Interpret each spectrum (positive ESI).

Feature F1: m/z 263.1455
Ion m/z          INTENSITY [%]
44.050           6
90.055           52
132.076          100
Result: Composition C8H19N6O4+; not identified further. Class: Carboxylic acids and derivatives. Confidence 0.99. Eluted at 5.6 min.
Peaks:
- 44.050 C2H6N+
- 90.055 C3H8NO2+
- 132.076 C4H10N3O2+

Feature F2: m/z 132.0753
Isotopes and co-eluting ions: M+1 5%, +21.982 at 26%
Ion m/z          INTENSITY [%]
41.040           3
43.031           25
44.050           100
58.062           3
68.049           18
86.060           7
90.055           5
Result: Composition C4H10N3O2+; not identified further. Class: Carboxylic acids and derivatives. Confidence 0.99. Eluted at 5.6 min.
Peaks:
- 44.050 C2H6N+ loss of C2H4N2O2
- 90.055 C3H8NO2+ loss of CH2N2

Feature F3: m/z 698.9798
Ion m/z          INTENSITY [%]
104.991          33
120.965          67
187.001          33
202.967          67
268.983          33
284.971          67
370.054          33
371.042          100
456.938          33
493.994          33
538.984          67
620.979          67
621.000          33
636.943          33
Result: Unknown. Eluted at 5.4 min.

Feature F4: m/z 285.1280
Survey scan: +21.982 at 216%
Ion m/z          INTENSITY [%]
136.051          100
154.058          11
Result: Composition C8H18N6NaO4+; not identified further. This ion alone may not settle the call. Confidence 0.97. Eluted at 5.6 min.
Peaks:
- 136.051 C6H6N3O+

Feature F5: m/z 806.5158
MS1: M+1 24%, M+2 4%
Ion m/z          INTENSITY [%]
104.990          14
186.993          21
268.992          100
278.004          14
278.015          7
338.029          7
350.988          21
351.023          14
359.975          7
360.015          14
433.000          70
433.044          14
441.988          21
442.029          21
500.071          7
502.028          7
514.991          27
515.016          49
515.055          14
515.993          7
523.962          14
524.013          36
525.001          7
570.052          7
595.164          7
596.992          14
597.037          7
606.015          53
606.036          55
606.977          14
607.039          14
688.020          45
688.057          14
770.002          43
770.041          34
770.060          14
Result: Unknown. Eluted at 5.2 min.

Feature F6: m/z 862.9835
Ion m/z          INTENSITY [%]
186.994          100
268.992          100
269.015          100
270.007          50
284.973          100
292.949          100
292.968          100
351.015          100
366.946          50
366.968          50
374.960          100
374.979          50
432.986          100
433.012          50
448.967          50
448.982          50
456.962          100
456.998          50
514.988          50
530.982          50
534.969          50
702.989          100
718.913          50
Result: No confident match or formula. Eluted at 5.4 min.

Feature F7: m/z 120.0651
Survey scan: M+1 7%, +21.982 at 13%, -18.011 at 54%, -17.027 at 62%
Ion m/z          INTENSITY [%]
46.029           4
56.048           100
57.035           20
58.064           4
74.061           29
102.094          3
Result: Likely formula C4H9NO3 ([M+H]+, ion C4H10NO3+). Class: Carboxylic acids and derivatives. Confidence 1.00. Eluted at 5.7 min.
Peaks:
- 56.048 C3H6N+ loss of CH2O2 + H2O
- 57.035 C3H5O+ loss of CH5NO2
- 74.061 C3H8NO+ loss of CH2O2
Ranked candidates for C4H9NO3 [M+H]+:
- threonine, CC(O)C(N)C(=O)O (0.49)
- N-(1,1-dihydroxypropan-2-yl)formamide, CC(NC=O)C(O)O (0.04)
- N-(1,2-dihydroxypropyl)formamide, CC(O)C(O)NC=O (0.03)
- other (0.44)

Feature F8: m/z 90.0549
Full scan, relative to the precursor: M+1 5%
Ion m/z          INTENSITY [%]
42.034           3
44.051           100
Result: Composition C3H8NO2+; not identified further. Class: Carboxylic acids and derivatives. May be an in-source fragment. Confidence 1.00. Eluted at 5.6 min.
Peaks:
- 44.051 C2H6N+ loss of CH2O2

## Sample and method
Organism: Homo sapiens
Acquired on: ABI Sciex 6600 TripleTOF
Study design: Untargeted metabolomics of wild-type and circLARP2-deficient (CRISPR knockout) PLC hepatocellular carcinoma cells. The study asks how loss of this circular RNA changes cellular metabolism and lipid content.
Genotype: circLARP2 knockout
Strain: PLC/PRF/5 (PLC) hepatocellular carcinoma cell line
Material: Cultured cells
Run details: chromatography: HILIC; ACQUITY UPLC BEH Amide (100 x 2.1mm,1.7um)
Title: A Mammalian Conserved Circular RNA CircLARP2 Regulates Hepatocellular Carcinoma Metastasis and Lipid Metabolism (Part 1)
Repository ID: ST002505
